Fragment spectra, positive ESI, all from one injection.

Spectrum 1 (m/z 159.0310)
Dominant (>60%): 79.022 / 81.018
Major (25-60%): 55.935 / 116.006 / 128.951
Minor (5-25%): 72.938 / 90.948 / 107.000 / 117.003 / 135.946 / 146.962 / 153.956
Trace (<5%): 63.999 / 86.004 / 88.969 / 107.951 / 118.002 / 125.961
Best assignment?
No annotation. Retention 1.5 min.

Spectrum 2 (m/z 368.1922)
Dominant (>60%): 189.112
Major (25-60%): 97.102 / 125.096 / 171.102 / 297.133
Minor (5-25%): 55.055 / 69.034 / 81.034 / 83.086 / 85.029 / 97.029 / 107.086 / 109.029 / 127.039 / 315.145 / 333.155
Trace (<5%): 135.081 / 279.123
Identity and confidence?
Ion C15H30NO9+, likely [M+NH4]+ of C15H26O9; structure open. Retention 1.5 min.
Peak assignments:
  55.055 C4H7+
  69.034 C4H5O+
  81.034 C5H5O+
  83.086 C6H11+
  85.029 C4H5O2+
  97.029 C5H5O2+
  97.102 C7H13+
  107.086 C8H11+
  109.029 C6H5O2+
  125.096 C8H13O+
  127.039 C6H7O3+
  135.081 C9H11O+
  171.102 C9H15O3+
  189.112 C9H17O4+
  279.123 C15H19O5+ loss of H11NO4
  297.133 C15H21O6+ loss of H9NO3
  315.145 C15H23O7+ loss of 2 H2O + NH3
  333.155 C15H25O8+ loss of H2O + NH3
Ranked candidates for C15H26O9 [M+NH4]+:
  AzAG, O=C(O)CCCCCCCC(=O)OC1OC(CO)C(O)C(O)C1O 0.18
  other 0.82

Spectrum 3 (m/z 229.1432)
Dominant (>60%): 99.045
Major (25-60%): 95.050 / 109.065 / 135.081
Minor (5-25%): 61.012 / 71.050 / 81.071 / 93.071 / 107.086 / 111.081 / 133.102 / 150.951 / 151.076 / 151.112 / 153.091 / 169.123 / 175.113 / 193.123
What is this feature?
Ion C12H21O4+, likely [M+H]+ of C12H20O4; structure open. Retention 1.2 min.
Peak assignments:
  71.050 C4H7O+
  81.071 C6H9+
  93.071 C7H9+
  95.050 C6H7O+
  99.045 C5H7O2+
  107.086 C8H11+
  109.065 C7H9O+
  111.081 C7H11O+
  135.081 C9H11O+ loss of C3H10O3
  151.076 C9H11O2+ loss of C3H10O2
  151.112 C10H15O+ loss of C2H6O3
  153.091 C9H13O2+ loss of C3H8O2
  169.123 C10H17O2+ loss of C2H4O2
  175.113 C12H15O+ loss of 3 H2O
  193.123 C12H17O2+ loss of 2 H2O

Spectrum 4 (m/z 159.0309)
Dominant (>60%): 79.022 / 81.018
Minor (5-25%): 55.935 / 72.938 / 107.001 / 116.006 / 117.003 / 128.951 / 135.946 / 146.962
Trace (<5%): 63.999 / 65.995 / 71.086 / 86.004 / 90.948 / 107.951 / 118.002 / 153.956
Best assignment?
No confident match or formula. Retention 1.3 min.

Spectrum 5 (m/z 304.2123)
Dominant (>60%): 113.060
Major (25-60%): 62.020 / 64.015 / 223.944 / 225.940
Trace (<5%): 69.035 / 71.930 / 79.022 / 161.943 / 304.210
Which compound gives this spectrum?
No annotation. Retention 1.3 min.

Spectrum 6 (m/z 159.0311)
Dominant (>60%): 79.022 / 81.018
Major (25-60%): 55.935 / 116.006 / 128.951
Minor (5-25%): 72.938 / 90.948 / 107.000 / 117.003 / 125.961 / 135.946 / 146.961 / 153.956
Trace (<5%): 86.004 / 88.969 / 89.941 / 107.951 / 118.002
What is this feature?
No annotation. Retention 1.5 min.

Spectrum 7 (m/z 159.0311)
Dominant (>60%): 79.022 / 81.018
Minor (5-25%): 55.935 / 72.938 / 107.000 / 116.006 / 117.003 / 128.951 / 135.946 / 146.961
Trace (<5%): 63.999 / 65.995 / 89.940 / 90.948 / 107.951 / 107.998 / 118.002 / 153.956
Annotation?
Not annotated. Retention 1.3 min.

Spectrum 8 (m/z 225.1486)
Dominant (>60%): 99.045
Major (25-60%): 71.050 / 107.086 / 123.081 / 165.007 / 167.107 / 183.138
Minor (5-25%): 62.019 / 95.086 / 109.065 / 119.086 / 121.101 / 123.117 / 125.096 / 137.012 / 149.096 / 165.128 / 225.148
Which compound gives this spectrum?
Composition C13H21O3+; not identified further. Retention 1.2 min.
Peak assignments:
  71.050 C4H7O+
  95.086 C7H11+
  99.045 C5H7O2+
  107.086 C8H11+
  109.065 C7H9O+
  119.086 C9H11+
  123.081 C8H11O+
  123.117 C9H15+
  125.096 C8H13O+
  149.096 C10H13O+ loss of C3H8O2
  165.128 C11H17O+ loss of C2H4O2
  167.107 C10H15O2+ loss of C3H6O
  183.138 C11H19O2+ loss of C2H2O
  225.148 C13H21O3+ (precursor)

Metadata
Organism or sample type: Cerbera manghas
Instrument: Q Exactive
Preparation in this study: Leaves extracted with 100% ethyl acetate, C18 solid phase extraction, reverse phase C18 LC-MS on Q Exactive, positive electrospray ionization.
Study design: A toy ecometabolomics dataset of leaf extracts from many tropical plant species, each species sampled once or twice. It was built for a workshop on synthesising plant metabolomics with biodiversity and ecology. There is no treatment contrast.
This injection: extract: ethyl acetate (100%); method: Q Exactive, reverse phase C18, ESI positive; material: leaves
Dataset: sdiv ecometabolomics toydataset
